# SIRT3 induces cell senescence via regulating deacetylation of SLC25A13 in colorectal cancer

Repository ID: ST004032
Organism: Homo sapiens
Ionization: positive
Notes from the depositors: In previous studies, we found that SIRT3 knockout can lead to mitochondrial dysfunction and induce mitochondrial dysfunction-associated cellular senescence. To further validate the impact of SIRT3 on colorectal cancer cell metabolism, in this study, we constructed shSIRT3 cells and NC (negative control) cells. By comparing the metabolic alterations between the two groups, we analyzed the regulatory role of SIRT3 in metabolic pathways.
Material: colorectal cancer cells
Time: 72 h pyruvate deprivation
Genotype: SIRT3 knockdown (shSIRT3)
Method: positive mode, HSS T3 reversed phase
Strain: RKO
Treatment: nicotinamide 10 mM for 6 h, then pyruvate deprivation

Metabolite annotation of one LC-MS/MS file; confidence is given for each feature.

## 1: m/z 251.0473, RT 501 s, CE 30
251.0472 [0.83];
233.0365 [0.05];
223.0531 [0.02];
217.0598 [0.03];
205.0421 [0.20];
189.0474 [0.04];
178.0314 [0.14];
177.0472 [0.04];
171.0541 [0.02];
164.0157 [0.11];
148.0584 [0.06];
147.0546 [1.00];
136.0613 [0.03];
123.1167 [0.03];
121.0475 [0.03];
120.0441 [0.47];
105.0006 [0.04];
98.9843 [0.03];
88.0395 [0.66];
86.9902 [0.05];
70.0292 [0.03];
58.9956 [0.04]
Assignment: C11H11N2O3S+; most likely C11H10N2O3S as [M+H]+. No structure assigned.
Peaks:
- 251.0472: C11H11N2O3S+ (precursor)
- 205.0421: C10H9N2OS+ (CH2O2 lost)
- 189.0474: C10H9N2S+ (CH2O3 lost)
- 178.0314: C9H8NOS+ (C2H3NO2 lost)
- 177.0472: C9H9N2S+ (C2H2O3 lost)
- 164.0157: C8H6NOS+ (C3H5NO2 lost)
- 147.0546: C8H7N2O+ (C3H4O2S lost)
- 120.0441: C7H6NO+ (C4H5NO2S lost)
- 88.0395: C3H6NO2+ (C8H5NOS lost)
- 86.9902: C3H3OS+ (C8H8N2O2 lost)
Chance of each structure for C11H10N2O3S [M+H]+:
- O=C(O)C1CSC2(N1)C(=O)Nc1ccccc12: 0.26
- O=C(O)C1CSC2Nc3ccccc3C(=O)N21 (in silico): 0.09
- not listed: 0.65

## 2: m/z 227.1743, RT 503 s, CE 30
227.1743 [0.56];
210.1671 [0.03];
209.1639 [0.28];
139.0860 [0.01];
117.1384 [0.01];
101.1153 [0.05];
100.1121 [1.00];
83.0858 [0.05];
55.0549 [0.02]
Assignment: Composition C12H23N2O2+; not identified further.
Peaks:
- 227.1743: C12H23N2O2+ (precursor)
- 209.1639: C12H21N2O+ (H2O lost)
- 100.1121: C6H14N+ (C6H9NO2 lost)
- 83.0858: C6H11+ (C6H12N2O2 lost)

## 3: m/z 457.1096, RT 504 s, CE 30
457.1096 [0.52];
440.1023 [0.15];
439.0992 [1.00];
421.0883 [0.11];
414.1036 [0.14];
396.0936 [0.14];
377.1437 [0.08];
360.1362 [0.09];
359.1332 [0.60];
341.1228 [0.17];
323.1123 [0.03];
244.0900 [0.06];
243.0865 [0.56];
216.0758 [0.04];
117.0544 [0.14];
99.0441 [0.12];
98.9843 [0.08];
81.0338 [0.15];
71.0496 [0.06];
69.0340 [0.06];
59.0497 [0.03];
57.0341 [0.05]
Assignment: flavin mononucleotide, C17H21N4O9P, [M+H]+, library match (level 2). SMILES Cc1cc2nc3c(=O)[nH]c(=O)nc-3n(CC(O)C(O)C(O)COP(=O)(O)O)c2cc1C Regioisomers cannot be ruled out by MS2.
Peaks:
- 457.1096: C17H22N4O9P+ (precursor)
- 439.0992: C17H20N4O8P+ (H2O lost)
- 396.0936: C16H19N3O7P+ (CH3NO2 lost)
- 377.1437: C17H21N4O6+ (HPO3 lost)
- 359.1332: C17H19N4O5+ (H3PO4 lost)
- 216.0758: C11H10N3O2+
- 117.0544: C5H9O3+
- 99.0441: C5H7O2+
- 98.9843: H4O4P+
- 81.0338: C5H5O+
- 71.0496: C4H7O+
- 69.0340: C4H5O+
- 59.0497: C3H7O+
- 57.0341: C3H5O+

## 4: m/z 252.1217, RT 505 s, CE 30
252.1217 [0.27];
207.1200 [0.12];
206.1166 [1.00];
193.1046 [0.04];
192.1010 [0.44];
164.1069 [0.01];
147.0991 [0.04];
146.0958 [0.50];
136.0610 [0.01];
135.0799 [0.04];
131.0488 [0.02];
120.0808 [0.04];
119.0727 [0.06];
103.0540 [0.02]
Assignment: C13H18NO4+; most likely C13H17NO4 as [M+H]+. No structure assigned. Class: Carboxylic acids and derivatives.
Peaks:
- 252.1217: C13H18NO4+ (precursor)
- 206.1166: C12H16NO2+ (CH2O2 lost)
- 192.1010: C11H14NO2+ (C2H4O2 lost)
- 146.0958: C10H12N+ (C3H6O4 lost)
- 120.0808: C8H10N+ (C5H8O4 lost)
Chance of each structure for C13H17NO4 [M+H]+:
- COC(=O)C(C)NC(Cc1ccccc1)C(=O)O (in silico): 0.10
- 1-methyl hydrogen 3-phenyl-2(s),2'(s)-iminodipropionate, COC(=O)C(Cc1ccccc1)NC(C)C(=O)O: 0.08
- CC(CC(=O)O)NC(Cc1ccccc1)C(=O)O (in silico): 0.04
- not listed: 0.78

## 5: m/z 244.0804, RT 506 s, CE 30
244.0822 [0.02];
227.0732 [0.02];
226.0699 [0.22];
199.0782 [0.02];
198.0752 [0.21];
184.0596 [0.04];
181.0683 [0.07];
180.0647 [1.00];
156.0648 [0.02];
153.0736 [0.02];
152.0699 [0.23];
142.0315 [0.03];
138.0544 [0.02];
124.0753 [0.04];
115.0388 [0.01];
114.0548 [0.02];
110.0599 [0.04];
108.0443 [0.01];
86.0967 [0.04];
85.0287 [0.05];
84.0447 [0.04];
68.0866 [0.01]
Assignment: C10H14NO6+; most likely C10H13NO6 as [M+H]+. No structure assigned.
Peaks:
- 244.0822: C10H14NO6+ (precursor)
- 226.0699: C10H12NO5+ (H2O lost)
- 198.0752: C9H12NO4+ (CH2O2 lost)
- 180.0647: C9H10NO3+ (CH2O2 + H2O lost)
- 152.0699: C8H10NO2+ (C2H4O4 lost)
- 124.0753: C7H10NO+ (C3H4O5 lost)
- 110.0599: C6H8NO+ (C4H6O5 lost)
- 85.0287: C4H5O2+ (C6H9NO4 lost)

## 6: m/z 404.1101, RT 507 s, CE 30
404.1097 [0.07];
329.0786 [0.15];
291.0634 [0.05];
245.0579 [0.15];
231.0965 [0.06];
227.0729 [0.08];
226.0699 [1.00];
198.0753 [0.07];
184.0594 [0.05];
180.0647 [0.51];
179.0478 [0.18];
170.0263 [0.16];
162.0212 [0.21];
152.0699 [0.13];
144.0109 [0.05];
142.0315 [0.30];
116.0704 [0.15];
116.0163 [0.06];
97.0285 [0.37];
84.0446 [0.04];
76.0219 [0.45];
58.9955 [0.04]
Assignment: Formula C15H21N3O8S ([M+H]+), rings plus double bonds: 7. No structure assigned.
Peaks:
- 404.1097: C15H22N3O8S+ (precursor)
- 329.0786: C13H17N2O6S+ (C2H5NO2 lost)
- 291.0634: C10H15N2O6S+ (C5H7NO2 lost)
- 245.0579: C9H13N2O4S+ (C6H9NO4 lost)
- 231.0965: C9H15N2O5+ (C6H7NO3S lost)
- 226.0699: C10H12NO5+ (C5H10N2O3S lost)
- 198.0753: C9H12NO4+
- 184.0594: C8H10NO4+
- 180.0647: C9H10NO3+
- 179.0478: C5H11N2O3S+
- 170.0263: C7H8NO2S+
- 162.0212: C5H8NO3S+
- 152.0699: C8H10NO2+
- 144.0109: C5H6NO2S+
- 142.0315: C6H8NOS+
- 116.0704: C5H10NO2+
- 116.0163: C4H6NOS+
- 97.0285: C5H5O2+
- 84.0446: C4H6NO+
- 76.0219: C2H6NS+
- 58.9955: C2H3S+

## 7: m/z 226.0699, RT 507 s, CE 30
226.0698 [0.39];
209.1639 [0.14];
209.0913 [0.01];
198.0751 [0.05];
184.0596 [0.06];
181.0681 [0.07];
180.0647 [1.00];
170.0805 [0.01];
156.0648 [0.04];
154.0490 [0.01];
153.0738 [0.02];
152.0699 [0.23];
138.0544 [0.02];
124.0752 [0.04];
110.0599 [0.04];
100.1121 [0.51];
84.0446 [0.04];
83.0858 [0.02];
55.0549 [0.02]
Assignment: Composition C10H12NO5+; not identified further. May be an in-source fragment of 5.
Peaks:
- 226.0698: C10H12NO5+ (precursor)
- 198.0751: C9H12NO4+ (CO lost)
- 184.0596: C8H10NO4+ (C2H2O lost)
- 180.0647: C9H10NO3+ (CH2O2 lost)
- 152.0699: C8H10NO2+ (C2H2O3 lost)
- 84.0446: C4H6NO+ (C6H6O4 lost)

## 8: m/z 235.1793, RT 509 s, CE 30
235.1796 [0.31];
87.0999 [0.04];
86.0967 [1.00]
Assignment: C14H23N2O+; most likely C14H22N2O as [M+H]+. No structure assigned.
Peaks:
- 235.1796: C14H23N2O+ (precursor)
- 86.0967: C5H12N+ (C9H11NO lost)

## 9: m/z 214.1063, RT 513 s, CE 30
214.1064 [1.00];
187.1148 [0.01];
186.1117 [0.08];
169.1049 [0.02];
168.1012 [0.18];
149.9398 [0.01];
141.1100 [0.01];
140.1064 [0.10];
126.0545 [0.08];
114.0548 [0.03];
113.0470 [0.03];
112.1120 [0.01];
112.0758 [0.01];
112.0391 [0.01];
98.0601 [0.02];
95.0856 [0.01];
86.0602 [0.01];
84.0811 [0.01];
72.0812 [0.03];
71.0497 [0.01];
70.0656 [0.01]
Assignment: C10H16NO4+; most likely C10H15NO4 as [M+H]+. No structure assigned. Class: Carboxylic acids and derivatives.
Peaks:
- 214.1064: C10H16NO4+ (precursor)
- 186.1117: C9H16NO3+ (CO lost)
- 168.1012: C9H14NO2+ (CH2O2 lost)
- 140.1064: C8H14NO+ (C2H2O3 lost)
- 126.0545: C6H8NO2+ (C4H8O2 lost)
- 114.0548: C5H8NO2+ (C5H8O2 lost)
- 112.0391: C5H6NO2+ (C5H10O2 lost)
- 98.0601: C5H8NO+ (C5H8O3 lost)
- 95.0856: C7H11+ (C3H5NO4 lost)
- 72.0812: C4H10N+ (C6H6O4 lost)
- 71.0497: C4H7O+ (C6H9NO3 lost)
Chance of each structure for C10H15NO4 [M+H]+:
- Cc1cc(O)n(C(C(=O)O)C(C)C)c1O (in silico): 0.05
- 2-(2,3-dihydrofuran-4-carbonylamino)-3-methylbutanoic acid, CC(C)C(NC(=O)C1=COCC1)C(=O)O: 0.05
- not listed: 0.90

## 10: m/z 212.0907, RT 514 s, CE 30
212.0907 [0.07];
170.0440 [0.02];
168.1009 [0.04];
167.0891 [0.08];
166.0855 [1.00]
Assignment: C10H14NO4+; most likely C10H13NO4 as [M+H]+. No structure assigned.
Peaks:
- 212.0907: C10H14NO4+ (precursor)
- 166.0855: C9H12NO2+ (CH2O2 lost)

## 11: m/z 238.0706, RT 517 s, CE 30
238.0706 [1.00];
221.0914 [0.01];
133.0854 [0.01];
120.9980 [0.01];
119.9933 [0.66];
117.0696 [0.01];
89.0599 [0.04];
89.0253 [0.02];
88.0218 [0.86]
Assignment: Tentative composition C12H16NS2+.
Peaks:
- 238.0706: C12H16NS2+ (precursor)
- 119.9933: C3H6NS2+ (C9H10 lost)
- 88.0218: C3H6NS+ (C9H10S lost)
Chance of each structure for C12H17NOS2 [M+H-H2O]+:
- CC(SC(=S)N(C)C)C(O)c1ccccc1 (in silico): 0.07
- CN(C)C(=S)SCC(C)(O)c1ccccc1 (in silico): 0.04
- not listed: 0.89

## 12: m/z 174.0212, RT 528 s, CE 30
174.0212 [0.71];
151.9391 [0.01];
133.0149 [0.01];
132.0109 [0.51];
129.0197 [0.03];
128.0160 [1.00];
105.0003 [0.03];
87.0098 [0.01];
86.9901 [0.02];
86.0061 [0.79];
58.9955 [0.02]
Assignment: C6H8NO3S+; most likely C6H7NO3S as [M+H]+. No structure assigned.
Peaks:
- 174.0212: C6H8NO3S+ (precursor)
- 132.0109: C4H6NO2S+ (C2H2O lost)
- 128.0160: C5H6NOS+ (CH2O2 lost)
- 86.0061: C3H4NS+ (C3H4O3 lost)
Chance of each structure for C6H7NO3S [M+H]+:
- CC(=O)C1=NC(C(=O)O)CS1 (in silico): 0.21
- 7-oxo-4-thia-1-azabicyclo[3.2.0]heptane-2-carboxylic acid, O=C(O)C1CSC2CC(=O)N21: 0.07
- not listed: 0.72

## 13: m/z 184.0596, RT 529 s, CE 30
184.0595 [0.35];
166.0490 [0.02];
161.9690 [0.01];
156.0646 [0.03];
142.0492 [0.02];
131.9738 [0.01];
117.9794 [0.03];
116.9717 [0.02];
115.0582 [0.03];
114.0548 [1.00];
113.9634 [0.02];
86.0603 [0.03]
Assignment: Composition C8H10NO4+; not identified further.
Peaks:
- 184.0595: C8H10NO4+ (precursor)
- 114.0548: C5H8NO2+ (C3H2O2 lost)

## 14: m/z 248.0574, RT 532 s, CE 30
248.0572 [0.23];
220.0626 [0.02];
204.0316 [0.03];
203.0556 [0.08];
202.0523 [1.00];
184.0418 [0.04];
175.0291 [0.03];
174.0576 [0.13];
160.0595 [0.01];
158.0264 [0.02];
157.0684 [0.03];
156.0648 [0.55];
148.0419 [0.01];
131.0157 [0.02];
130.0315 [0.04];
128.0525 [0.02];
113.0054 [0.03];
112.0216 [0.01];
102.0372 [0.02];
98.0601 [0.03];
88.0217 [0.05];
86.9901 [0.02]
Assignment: Composition C9H14NO5S+; not identified further.
Peaks:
- 248.0572: C9H14NO5S+ (precursor)
- 202.0523: C8H12NO3S+ (CH2O2 lost)
- 184.0418: C8H10NO2S+ (CH2O2 + H2O lost)
- 174.0576: C7H12NO2S+ (C2H2O3 lost)
- 156.0648: C7H10NO3+ (C2H4O2S lost)
- 88.0217: C3H6NS+ (C6H8O5 lost)

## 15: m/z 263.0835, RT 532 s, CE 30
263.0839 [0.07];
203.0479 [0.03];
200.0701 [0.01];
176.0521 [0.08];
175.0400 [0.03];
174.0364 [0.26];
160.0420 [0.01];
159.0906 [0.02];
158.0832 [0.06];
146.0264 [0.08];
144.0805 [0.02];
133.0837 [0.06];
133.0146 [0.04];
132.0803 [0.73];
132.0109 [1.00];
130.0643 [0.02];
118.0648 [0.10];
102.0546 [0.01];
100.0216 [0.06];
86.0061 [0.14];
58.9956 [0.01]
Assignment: Composition C13H15N2O2S+; not identified further.
Peaks:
- 263.0839: C13H15N2O2S+ (precursor)
- 176.0521: C10H10NS+ (C3H5NO2 lost)
- 174.0364: C10H8NS+ (C3H7NO2 lost)
- 146.0264: C5H8NO2S+ (C8H7N lost)
- 132.0803: C9H10N+ (C4H5NO2S lost)
- 132.0109: C4H6NO2S+ (C9H9N lost)
- 118.0648: C8H8N+ (C5H7NO2S lost)
- 100.0216: C4H6NS+ (C9H9NO2 lost)
- 86.0061: C3H4NS+ (C10H11NO2 lost)

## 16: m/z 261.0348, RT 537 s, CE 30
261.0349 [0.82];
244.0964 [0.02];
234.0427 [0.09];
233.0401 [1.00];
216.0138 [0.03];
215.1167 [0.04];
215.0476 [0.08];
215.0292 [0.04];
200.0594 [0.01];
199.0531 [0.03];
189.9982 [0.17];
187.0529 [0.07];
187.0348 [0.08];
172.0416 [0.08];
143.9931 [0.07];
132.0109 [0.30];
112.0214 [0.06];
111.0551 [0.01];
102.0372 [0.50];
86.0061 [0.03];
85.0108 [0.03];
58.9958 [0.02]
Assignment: Tentative composition C9H13N2O3S2+.
Peaks:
- 261.0349: C9H13N2O3S2+ (precursor)
- 233.0401: C8H13N2O2S2+ (CO lost)
- 215.0476: C8H11N2O3S+ (CH2S lost)
- 189.9982: C6H8NO2S2+ (C3H5NO lost)
- 187.0529: C7H11N2O2S+ (C2H2OS lost)
- 187.0348: C7H11N2S2+ (C2H2O3 lost)
- 172.0416: C7H10NO2S+ (C2H3NOS lost)
- 143.9931: C5H6NS2+ (C4H7NO3 lost)
- 132.0109: C4H6NO2S+ (C5H7NOS lost)
- 112.0214: C5H6NS+ (C4H7NO3S lost)
- 102.0372: C4H8NS+ (C5H5NO3S lost)

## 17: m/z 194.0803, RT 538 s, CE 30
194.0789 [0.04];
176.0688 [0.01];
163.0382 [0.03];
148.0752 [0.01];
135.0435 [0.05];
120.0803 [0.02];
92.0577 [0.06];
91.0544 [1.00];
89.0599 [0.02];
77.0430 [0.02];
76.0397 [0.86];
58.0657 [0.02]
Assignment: Level 2: Phenylacetylglycine | C10H11NO3 | [M+H]+ | C(=O)(O)CN=C(O)Cc1ccccc1 Stereochemistry is not determined.
Peaks:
- 194.0789: C10H12NO3+ (precursor)
- 120.0803: C8H10N+ (C2H2O3 lost)
- 91.0544: C7H7+ benzyl/tropylium
- 76.0397: C2H6NO2+ (C8H6O lost)

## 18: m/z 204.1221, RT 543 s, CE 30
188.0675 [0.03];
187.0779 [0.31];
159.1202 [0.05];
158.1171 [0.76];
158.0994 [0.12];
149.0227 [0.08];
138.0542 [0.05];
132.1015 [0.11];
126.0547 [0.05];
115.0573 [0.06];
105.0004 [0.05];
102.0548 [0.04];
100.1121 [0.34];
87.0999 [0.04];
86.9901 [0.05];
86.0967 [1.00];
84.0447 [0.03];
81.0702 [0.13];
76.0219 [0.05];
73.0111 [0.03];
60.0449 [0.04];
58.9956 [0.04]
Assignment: Composition C9H18NO4+; not identified further. Class: Carboxylic acids and derivatives.
Peaks:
- 158.1171: C8H16NO2+ (CH2O2 lost)
- 138.0542: C7H8NO2+ (C2H10O2 lost)
- 132.1015: C6H14NO2+ (C3H4O2 lost)
- 126.0547: C6H8NO2+ (C3H10O2 lost)
- 100.1121: C6H14N+ (C3H4O4 lost)
- 86.0967: C5H12N+ (C4H6O4 lost)
- 81.0702: C6H9+ (C3H9NO4 lost)

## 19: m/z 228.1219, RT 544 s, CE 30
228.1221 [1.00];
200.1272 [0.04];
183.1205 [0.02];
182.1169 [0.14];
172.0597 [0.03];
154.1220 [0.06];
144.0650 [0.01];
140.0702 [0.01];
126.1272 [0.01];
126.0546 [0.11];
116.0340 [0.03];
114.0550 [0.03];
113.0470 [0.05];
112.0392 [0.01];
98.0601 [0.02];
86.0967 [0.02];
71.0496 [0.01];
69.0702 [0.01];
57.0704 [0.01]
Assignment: Composition C11H18NO4+; not identified further. Class: Carboxylic acids and derivatives.
Peaks:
- 228.1221: C11H18NO4+ (precursor)
- 200.1272: C10H18NO3+ (CO lost)
- 182.1169: C10H16NO2+ (CH2O2 lost)
- 172.0597: C7H10NO4+ (C4H8 lost)
- 154.1220: C9H16NO+ (C2H2O3 lost)
- 144.0650: C6H10NO3+ (C5H8O lost)
- 140.0702: C7H10NO2+ (C4H8O2 lost)
- 126.0546: C6H8NO2+ (C5H10O2 lost)
- 116.0340: C4H6NO3+ (C7H12O lost)
- 114.0550: C5H8NO2+ (C6H10O2 lost)
- 112.0392: C5H6NO2+ (C6H12O2 lost)
- 98.0601: C5H8NO+ (C6H10O3 lost)
- 86.0967: C5H12N+ (C6H6O4 lost)
- 71.0496: C4H7O+ (C7H11NO3 lost)
- 69.0702: C5H9+ (C6H9NO4 lost)
- 57.0704: C4H9+ (C7H9NO4 lost)

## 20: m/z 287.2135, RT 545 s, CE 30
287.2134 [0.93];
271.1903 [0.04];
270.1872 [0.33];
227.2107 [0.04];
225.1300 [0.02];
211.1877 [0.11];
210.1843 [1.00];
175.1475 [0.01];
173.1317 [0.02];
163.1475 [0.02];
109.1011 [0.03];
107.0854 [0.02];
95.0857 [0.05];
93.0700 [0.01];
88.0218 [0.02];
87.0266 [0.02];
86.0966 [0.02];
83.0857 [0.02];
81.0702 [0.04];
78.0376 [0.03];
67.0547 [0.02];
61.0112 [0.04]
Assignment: Composition C15H31N2OS+; not identified further.
Peaks:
- 287.2134: C15H31N2OS+ (precursor)
- 270.1872: C15H28NOS+ (NH3 lost)
- 210.1843: C13H24NO+ (C2H7NS lost)
- 95.0857: C7H11+ (C8H20N2OS lost)
- 81.0702: C6H9+
- 61.0112: C2H5S+
